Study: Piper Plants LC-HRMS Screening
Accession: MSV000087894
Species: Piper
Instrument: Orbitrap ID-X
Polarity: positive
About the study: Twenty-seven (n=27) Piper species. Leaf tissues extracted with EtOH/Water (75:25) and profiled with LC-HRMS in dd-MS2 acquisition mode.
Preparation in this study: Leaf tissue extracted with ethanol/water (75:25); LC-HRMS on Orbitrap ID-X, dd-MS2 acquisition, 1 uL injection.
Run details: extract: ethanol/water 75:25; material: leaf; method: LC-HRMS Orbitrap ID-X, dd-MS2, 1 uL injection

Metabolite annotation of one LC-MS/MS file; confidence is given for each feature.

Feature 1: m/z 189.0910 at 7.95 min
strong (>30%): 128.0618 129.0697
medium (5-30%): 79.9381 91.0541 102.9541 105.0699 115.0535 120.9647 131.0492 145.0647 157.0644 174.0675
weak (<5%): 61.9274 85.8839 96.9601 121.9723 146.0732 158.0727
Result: Composition C12H13O2+; not identified further.

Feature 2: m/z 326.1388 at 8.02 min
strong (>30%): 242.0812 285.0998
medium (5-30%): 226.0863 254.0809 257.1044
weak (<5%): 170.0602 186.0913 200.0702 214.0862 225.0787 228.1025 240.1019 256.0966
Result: Composition C19H20NO4+; not identified further.

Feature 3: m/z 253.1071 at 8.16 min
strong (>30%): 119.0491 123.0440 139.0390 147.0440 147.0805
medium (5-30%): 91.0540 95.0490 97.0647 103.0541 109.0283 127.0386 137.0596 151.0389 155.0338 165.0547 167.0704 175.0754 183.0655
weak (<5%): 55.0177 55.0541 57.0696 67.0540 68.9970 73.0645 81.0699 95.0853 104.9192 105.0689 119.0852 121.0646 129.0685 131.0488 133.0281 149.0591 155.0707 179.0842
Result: Composition C13H17O5+; not identified further.

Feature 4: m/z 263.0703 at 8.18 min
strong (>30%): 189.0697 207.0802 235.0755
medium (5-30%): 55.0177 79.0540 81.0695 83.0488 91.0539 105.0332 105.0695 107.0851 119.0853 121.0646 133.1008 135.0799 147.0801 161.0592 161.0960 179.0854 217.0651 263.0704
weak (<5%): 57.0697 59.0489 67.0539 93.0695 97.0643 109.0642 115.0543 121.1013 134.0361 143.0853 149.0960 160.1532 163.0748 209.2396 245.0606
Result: Composition C17H11O3+; not identified further.

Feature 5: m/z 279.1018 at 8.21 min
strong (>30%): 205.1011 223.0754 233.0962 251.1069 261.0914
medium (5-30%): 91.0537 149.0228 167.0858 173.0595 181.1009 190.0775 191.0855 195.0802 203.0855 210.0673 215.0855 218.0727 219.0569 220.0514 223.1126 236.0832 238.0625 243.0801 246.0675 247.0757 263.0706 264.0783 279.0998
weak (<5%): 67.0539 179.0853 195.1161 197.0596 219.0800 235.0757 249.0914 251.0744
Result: C18H15O3+; most likely C18H14O3 as [M+H]+. No structure assigned.
Ranked candidates for C18H14O3 [M+H]+: Dihydrotanshinone i, Cc1cccc2c3c(ccc12)C1=C(C(=O)C3=O)C(C)CO1: 0.11; other: 0.89
